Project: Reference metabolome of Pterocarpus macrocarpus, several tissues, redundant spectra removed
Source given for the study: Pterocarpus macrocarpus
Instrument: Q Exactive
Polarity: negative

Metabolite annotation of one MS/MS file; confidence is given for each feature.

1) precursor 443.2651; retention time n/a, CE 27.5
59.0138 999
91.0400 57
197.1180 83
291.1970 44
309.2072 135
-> Composition C23H39O8-; not identified further. Confidence 0.95.

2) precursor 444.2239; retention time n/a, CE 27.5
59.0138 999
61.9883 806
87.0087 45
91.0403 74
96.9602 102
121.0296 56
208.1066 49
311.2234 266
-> Precursor ion composition C21H34NO9-; no structure assigned.

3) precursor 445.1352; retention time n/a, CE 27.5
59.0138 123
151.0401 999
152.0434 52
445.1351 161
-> Ion C19H25O12-, likely [M-H]- of C19H26O12; structure open. Confidence 0.99.
Chance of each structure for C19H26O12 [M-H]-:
  COC(=O)c1ccccc1OC1OC(CO)C(O)C(O)C1OC1OCC(O)(CO)C1O (in silico) 0.09
  Gaultherin, COC(=O)c1ccccc1OC1OC(COC2OCC(O)C(O)C2O)C(O)C(O)C1O 0.03
  other 0.88

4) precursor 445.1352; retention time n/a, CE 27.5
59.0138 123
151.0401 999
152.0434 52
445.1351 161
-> Ion C19H25O12-, likely [M-H]- of C19H26O12; structure open. Confidence 0.99.
Chance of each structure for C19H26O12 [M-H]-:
  COC(=O)c1ccccc1OC1OC(CO)C(O)C(O)C1OC1OCC(O)(CO)C1O (in silico) 0.09
  Gaultherin, COC(=O)c1ccccc1OC1OC(COC2OCC(O)C(O)C2O)C(O)C(O)C1O 0.03
  other 0.88

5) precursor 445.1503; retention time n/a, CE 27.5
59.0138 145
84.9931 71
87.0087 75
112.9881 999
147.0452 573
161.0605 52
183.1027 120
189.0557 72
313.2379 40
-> Ion formula probably C23H25O9-. Confidence 0.51.

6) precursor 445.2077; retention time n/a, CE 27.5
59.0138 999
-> Composition C21H33O10-; not identified further. Confidence 1.00.

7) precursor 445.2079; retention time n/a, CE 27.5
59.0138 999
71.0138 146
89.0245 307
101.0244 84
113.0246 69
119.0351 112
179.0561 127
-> Ion C21H33O10-, likely [M-H]- of C21H34O10; structure open. Confidence 0.73.
Chance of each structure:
  CC(C=CC1(O)C(C)(C)CC(OC2OC(CO)C(O)C(O)C2O)CC1(C)O)=CC(=O)O as [M-H]- 0.05
  CC(=O)C=CC=C1C(C)(C)CC(OC2OC(CO)C(O)C(O)C2O)CC1(C)O as [M+HCOO]- 0.04
  CC(=CCC(COC1OC(CO)C(O)C(O)C1O)C(C)C(=O)O)CC1CC(C)C(=O)O1 as [M-H]- 0.03
  other 0.88

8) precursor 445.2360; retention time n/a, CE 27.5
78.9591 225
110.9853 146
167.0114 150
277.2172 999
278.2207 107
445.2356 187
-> Ion C22H38O7P-, likely [M-H]- of C22H39O7P; structure open. Confidence 0.98.
Chance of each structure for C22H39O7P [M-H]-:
  CCC=CCC=CCC=CCCCCCCCC(=O)OCC(O)COP(=O)(O)OC (in silico) 0.13
  CCC=CCC=CCC=CCCCCCCCC(=O)OC(CO)COP(=O)(O)OC (in silico) 0.04
  other 0.83

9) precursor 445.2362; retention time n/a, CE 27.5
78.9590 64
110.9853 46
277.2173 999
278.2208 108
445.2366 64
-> Ion C22H38O7P-, likely [M-H]- of C22H39O7P; structure open. Likely class: Glycerophospholipids. Confidence 0.98.
Chance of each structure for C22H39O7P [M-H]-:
  CCC=CCC=CCC=CCCCCCCCC(=O)OCC(O)COP(=O)(O)OC (in silico) 0.13
  CCC=CCC=CCC=CCCCCCCCC(=O)OC(CO)COP(=O)(O)OC (in silico) 0.04
  other 0.83

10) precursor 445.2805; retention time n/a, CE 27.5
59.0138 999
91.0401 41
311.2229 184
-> Ion formula probably C23H41O8-. Confidence 0.73.

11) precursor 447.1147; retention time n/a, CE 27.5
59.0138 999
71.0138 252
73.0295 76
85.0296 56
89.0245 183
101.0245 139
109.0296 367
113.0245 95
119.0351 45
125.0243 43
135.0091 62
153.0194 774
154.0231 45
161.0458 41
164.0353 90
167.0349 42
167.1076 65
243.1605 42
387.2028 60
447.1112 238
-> Ion C18H23O13-, likely [M-H]- of C18H24O13; structure open. Confidence 0.95.

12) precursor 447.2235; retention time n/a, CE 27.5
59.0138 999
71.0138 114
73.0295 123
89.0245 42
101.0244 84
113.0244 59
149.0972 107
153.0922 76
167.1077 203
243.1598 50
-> Ion C21H35O10-, likely [M-H]- of C21H36O10; structure open. Confidence 0.98.

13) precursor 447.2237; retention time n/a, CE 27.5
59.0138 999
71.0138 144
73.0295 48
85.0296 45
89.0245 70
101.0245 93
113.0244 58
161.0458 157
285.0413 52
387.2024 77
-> Composition C21H35O10-; not identified further. Likely class: Prenol lipids. Confidence 1.00.

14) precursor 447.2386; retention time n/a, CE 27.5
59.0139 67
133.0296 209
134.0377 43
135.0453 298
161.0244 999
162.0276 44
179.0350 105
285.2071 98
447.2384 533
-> Ion C25H35O7-, likely [M-H]- of C25H36O7; structure open. Confidence 0.99.

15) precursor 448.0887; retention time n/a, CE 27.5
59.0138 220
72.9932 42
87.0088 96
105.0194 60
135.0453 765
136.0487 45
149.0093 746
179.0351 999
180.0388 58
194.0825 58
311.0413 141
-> Ion formula probably C20H18NO11-. Confidence 0.50.

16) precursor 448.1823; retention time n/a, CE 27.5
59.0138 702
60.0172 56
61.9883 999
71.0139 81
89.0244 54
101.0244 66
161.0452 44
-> The ion is best explained as C19H30NO11-.

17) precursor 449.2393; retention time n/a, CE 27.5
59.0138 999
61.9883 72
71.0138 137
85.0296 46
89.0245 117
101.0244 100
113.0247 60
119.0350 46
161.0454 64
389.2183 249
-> Composition C21H37O10-; not identified further. Confidence 1.00.

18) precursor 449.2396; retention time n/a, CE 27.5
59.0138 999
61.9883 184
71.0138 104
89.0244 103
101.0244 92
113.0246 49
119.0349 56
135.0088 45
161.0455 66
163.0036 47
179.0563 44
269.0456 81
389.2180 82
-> Composition C21H37O10-; not identified further. Confidence 1.00.
